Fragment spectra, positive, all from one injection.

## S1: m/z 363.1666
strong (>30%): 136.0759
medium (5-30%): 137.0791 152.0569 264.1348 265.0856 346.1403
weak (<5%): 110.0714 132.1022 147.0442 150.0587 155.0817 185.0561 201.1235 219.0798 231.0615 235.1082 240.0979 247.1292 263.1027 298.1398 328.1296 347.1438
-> Best ion formula, uncertain: C17H23N4O5+. Confidence 0.65. RT 1.1 min.
Annotated peaks: m/z 136.0759 C8H10NO+; m/z 264.1348 C13H18N3O3+ (C4H5NO2 lost); m/z 265.0856 C15H11N3O2+•; m/z 328.1296 C17H18N3O4+ (H2O + NH3 lost); m/z 346.1403 C17H20N3O5+ (NH3 lost)

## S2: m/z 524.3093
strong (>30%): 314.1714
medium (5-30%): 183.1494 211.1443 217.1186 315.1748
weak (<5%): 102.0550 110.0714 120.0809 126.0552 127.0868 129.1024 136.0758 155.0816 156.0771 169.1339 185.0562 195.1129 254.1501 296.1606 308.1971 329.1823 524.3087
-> Ion C25H42N5O7+, likely [M+H]+ of C25H41N5O7; structure open. Class: Polypeptides. Confidence 0.96. RT 1.9 min.
Ranked candidates for C25H41N5O7 [M+H]+: 0.16 CCC(C)C(NC(=O)C1CCCN1)C(=O)N1CCCC1C(=O)N1CCCC1C(=O)NC(C(=O)O)C(C)O (in silico); 0.08 CC(C)CC(NC(=O)C1CCCN1)C(=O)N1CCCC1C(=O)N1CCCC1C(=O)NC(C(=O)O)C(C)O (in silico); 0.76 none of these
Annotated peaks: m/z 183.1494 C10H19N2O+; m/z 195.1129 C10H15N2O2+; m/z 211.1443 C11H19N2O2+; m/z 217.1186 C9H17N2O4+; m/z 314.1714 C14H24N3O5+; m/z 524.3087 C25H42N5O7+ precursor

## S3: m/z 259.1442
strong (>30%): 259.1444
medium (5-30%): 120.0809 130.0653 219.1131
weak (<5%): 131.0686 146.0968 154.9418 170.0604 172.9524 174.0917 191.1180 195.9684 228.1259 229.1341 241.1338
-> Ion C15H19N2O2+, likely [M+H]+ of C15H18N2O2; structure open. Confidence 0.81. RT 2.1 min.
Annotated peaks: m/z 120.0809 C8H10N+ (C7H9NO2 lost); m/z 130.0653 C9H8N+ (C6H11NO2 lost); m/z 170.0604 C11H8NO+ (C4H11NO lost); m/z 191.1180 C11H15N2O+ (C4H4O lost); m/z 219.1131 C12H15N2O2+ (C3H4 lost); m/z 229.1341 C14H17N2O+ (CH2O lost); m/z 241.1338 C15H17N2O+ (H2O lost); m/z 259.1444 C15H19N2O2+ precursor

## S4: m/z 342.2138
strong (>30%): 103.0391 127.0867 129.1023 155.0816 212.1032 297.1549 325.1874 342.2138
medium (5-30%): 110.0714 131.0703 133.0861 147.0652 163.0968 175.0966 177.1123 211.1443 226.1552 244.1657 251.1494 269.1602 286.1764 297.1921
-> Ion C15H28N5O4+, likely [M+H]+ of C15H27N5O4; structure open. Confidence 0.77. RT 1.7 min.
Annotated peaks: m/z 103.0391 C4H7O3+; m/z 110.0714 C5H8N3+; m/z 127.0867 C6H11N2O+; m/z 131.0703 C6H11O3+; m/z 147.0652 C6H11O4+ (C9H17N5 lost); m/z 155.0816 C7H11N2O2+ (C8H17N3O2 lost); m/z 163.0968 C7H15O4+ (C8H13N5 lost); m/z 175.0966 C8H15O4+ (C7H13N5 lost); m/z 211.1443 C11H19N2O2+ (C4H9N3O2 lost); m/z 212.1032 C9H14N3O3+ (C6H14N2O lost); m/z 226.1552 C11H20N3O2+ (C4H8N2O2 lost); m/z 244.1657 C11H22N3O3+ (C4H6N2O lost); m/z 269.1602 C12H21N4O3+ (C3H7NO lost); m/z 286.1764 C13H24N3O4+ (C2H4N2 lost); m/z 297.1549 C13H21N4O4+ (C2H7N lost); m/z 297.1921 C14H25N4O3+ (CH3NO lost); m/z 325.1874 C15H25N4O4+ (NH3 lost); m/z 342.2138 C15H28N5O4+ precursor

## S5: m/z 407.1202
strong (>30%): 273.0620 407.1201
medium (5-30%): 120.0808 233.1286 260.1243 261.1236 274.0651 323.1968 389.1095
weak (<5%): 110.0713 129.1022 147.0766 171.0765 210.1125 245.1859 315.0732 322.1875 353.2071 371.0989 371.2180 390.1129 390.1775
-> Ion C17H19N4O8+, likely [M+H]+ of C17H18N4O8; structure open. Class: Pteridines and derivatives. Confidence 0.94. RT 1.6 min.
Annotated peaks: m/z 120.0808 C8H10N+; m/z 171.0765 C7H11N2O3+; m/z 233.1286 C13H17N2O2+ (C4H2N2O6 lost); m/z 261.1236 C14H17N2O3+ (C3H2N2O5 lost); m/z 273.0620 C12H9N4O4+ (C5H10O4 lost); m/z 389.1095 C17H17N4O7+ (H2O lost); m/z 407.1201 C17H19N4O8+ precursor

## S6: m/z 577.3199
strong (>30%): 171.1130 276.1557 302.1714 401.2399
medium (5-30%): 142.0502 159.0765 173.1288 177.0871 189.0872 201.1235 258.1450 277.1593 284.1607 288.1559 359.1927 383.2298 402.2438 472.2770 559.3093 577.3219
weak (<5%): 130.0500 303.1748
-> Ion C24H45N6O10+, likely [M+H]+ of C24H44N6O10; structure open. Confidence 1.00. RT 1.1 min.
Annotated peaks: m/z 130.0500 C5H8NO3+; m/z 142.0502 C6H8NO3+; m/z 159.0765 C6H11N2O3+; m/z 171.1130 C8H15N2O2+; m/z 173.1288 C8H17N2O2+; m/z 177.0871 C6H13N2O4+; m/z 189.0872 C7H13N2O4+; m/z 201.1235 C9H17N2O3+; m/z 258.1450 C11H20N3O4+; m/z 276.1557 C11H22N3O5+; m/z 284.1607 C13H22N3O4+; m/z 288.1559 C12H22N3O5+; m/z 302.1714 C13H24N3O5+; m/z 383.2298 C18H31N4O5+ (C6H14N2O5 lost); m/z 472.2770 C21H38N5O7+ (C3H7NO3 lost); m/z 559.3093 C24H43N6O9+ (H2O lost); m/z 577.3219 C24H45N6O10+ precursor

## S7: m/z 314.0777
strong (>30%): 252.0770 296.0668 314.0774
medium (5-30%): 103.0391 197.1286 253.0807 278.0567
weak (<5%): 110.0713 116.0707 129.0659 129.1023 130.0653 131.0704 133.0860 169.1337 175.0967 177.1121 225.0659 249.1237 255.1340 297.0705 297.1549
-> Ion C15H12N3O5+, likely [M+H]+ of C15H11N3O5; structure open. Confidence 0.95. RT 1.7 min.
Annotated peaks: m/z 252.0770 C14H10N3O2+ (CH2O3 lost); m/z 278.0567 C15H8N3O3+ (2 H2O lost); m/z 296.0668 C15H10N3O4+ (H2O lost); m/z 314.0774 C15H12N3O5+ precursor

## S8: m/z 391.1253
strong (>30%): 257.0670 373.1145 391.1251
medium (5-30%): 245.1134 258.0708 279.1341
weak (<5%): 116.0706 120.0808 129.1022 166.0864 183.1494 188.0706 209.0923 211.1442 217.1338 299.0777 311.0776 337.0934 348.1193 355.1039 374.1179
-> Ion C17H19N4O7+, likely [M+H]+ of C17H18N4O7; structure open. Class: Pteridines and derivatives. Confidence 0.99. RT 2.2 min.
Annotated peaks: m/z 257.0670 C12H9N4O3+ (C5H10O4 lost); m/z 279.1341 C14H19N2O4+ (C3N2O3 lost); m/z 355.1039 C17H15N4O5+ (2 H2O lost); m/z 373.1145 C17H17N4O6+ (H2O lost); m/z 391.1251 C17H19N4O7+ precursor

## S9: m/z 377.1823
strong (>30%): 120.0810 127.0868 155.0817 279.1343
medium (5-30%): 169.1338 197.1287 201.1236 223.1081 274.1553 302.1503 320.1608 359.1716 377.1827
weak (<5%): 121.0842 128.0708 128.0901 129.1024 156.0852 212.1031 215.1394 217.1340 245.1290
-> Ion C18H25N4O5+, likely [M+H]+ of C18H24N4O5; structure open. Class: Polypeptides. Confidence 0.99. RT 2.0 min.
Ranked candidates for C18H24N4O5 [M+H]+: 0.20 NCC(=O)N1CCCC1C(=O)NC(Cc1ccccc1)C(=O)NCC(=O)O (in silico); 0.80 none of these
Annotated peaks: m/z 120.0810 C8H10N+; m/z 127.0868 C6H11N2O+; m/z 155.0817 C7H11N2O2+; m/z 169.1338 C9H17N2O+; m/z 197.1287 C10H17N2O2+ (C8H8N2O3 lost); m/z 201.1236 C9H17N2O3+ (C9H8N2O2 lost); m/z 215.1394 C10H19N2O3+ (C8H6N2O2 lost); m/z 223.1081 C11H15N2O3+ (C7H10N2O2 lost); m/z 245.1290 C14H17N2O2+ (C4H8N2O3 lost); m/z 274.1553 C15H20N3O2+ (C3H5NO3 lost); m/z 279.1343 C14H19N2O4+ (C4H6N2O lost); m/z 302.1503 C16H20N3O3+ (C2H5NO2 lost); m/z 320.1608 C16H22N3O4+ (C2H3NO lost); m/z 359.1716 C18H23N4O4+ (H2O lost); m/z 377.1827 C18H25N4O5+ precursor

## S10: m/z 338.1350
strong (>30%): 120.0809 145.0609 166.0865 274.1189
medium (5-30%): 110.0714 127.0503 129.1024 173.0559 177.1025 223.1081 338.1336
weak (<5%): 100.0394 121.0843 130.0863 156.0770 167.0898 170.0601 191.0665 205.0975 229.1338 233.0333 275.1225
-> Ion formula C15H20N3O6+; adduct and structure open. Confidence 1.00. RT 1.4 min.
Annotated peaks: m/z 110.0714 C5H8N3+; m/z 120.0809 C8H10N+; m/z 127.0503 C5H7N2O2+; m/z 130.0863 C6H12NO2+; m/z 145.0609 C5H9N2O3+ (C10H11NO3 lost); m/z 166.0865 C9H12NO2+ (C6H8N2O4 lost); m/z 173.0559 C6H9N2O4+ (C9H11NO2 lost); m/z 177.1025 C10H13N2O+ (C5H7NO5 lost); m/z 223.1081 C11H15N2O3+ (C4H5NO3 lost); m/z 274.1189 C14H16N3O3+ (CH2O2 + H2O lost); m/z 338.1336 C15H20N3O6+ precursor

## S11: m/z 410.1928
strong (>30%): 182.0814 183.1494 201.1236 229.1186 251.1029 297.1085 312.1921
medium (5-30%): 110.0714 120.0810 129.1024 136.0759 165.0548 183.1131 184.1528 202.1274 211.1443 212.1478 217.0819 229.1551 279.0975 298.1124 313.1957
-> Ion C19H28N3O7+, likely [M+H]+ of C19H27N3O7; structure open. Confidence 1.00. RT 1.9 min.
Ranked candidates for C19H27N3O7 [M+H]+: 0.07 Leu-Asp-Tyr, CC(C)CC(N)C(=O)NC(CC(=O)O)C(=O)NC(Cc1ccc(O)cc1)C(=O)O; 0.04 Ile-Asp-Tyr, CCC(C)C(N)C(=O)NC(CC(=O)O)C(=O)NC(Cc1ccc(O)cc1)C(=O)O; 0.89 none of these
Annotated peaks: m/z 110.0714 C5H8N3+; m/z 120.0810 C8H10N+; m/z 136.0759 C8H10NO+; m/z 165.0548 C9H9O3+; m/z 182.0814 C9H12NO3+; m/z 183.1131 C9H15N2O2+; m/z 183.1494 C10H19N2O+; m/z 201.1236 C9H17N2O3+; m/z 211.1443 C11H19N2O2+ (C8H9NO5 lost); m/z 217.0819 C8H13N2O5+ (C11H15NO2 lost); m/z 229.1186 C10H17N2O4+ (C9H11NO3 lost); m/z 229.1551 C11H21N2O3+ (C8H7NO4 lost); m/z 251.1029 C12H15N2O4+ (C7H13NO3 lost); m/z 279.0975 C13H15N2O5+ (C6H13NO2 lost); m/z 297.1085 C13H17N2O6+ (C6H11NO lost); m/z 312.1921 C15H26N3O4+ (C4H2O3 lost)

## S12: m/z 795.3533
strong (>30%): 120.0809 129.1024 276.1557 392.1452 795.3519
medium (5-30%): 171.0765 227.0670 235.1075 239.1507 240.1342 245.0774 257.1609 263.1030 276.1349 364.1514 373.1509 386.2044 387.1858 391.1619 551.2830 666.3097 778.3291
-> Ion C34H51N8O14+, likely [M+H]+ of C34H50N8O14; structure open. Confidence 0.98. RT 1.8 min.
Annotated peaks: m/z 120.0809 C8H10N+; m/z 171.0765 C7H11N2O3+; m/z 235.1075 C12H15N2O3+; m/z 239.1507 C11H19N4O2+; m/z 240.1342 C11H18N3O3+; m/z 245.0774 C9H13N2O6+; m/z 257.1609 C11H21N4O3+; m/z 263.1030 C13H15N2O4+; m/z 276.1349 C14H18N3O3+; m/z 276.1557 C11H22N3O5+; m/z 386.2044 C16H28N5O6+; m/z 666.3097 C29H44N7O11+ (C5H7NO3 lost); m/z 778.3291 C34H48N7O14+ (NH3 lost); m/z 795.3519 C34H51N8O14+ precursor

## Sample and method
Source: Pseudomonas sp. NP28-5
Mass spectrometer: Q Exactive
Method: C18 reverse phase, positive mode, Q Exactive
Medium: R2A
Strain: Pseudomonas sp. NP28-5
Material: culture supernatant
Extract: methanol-water (1:1)
Title: Populus trees 153 microbial isolates
Repository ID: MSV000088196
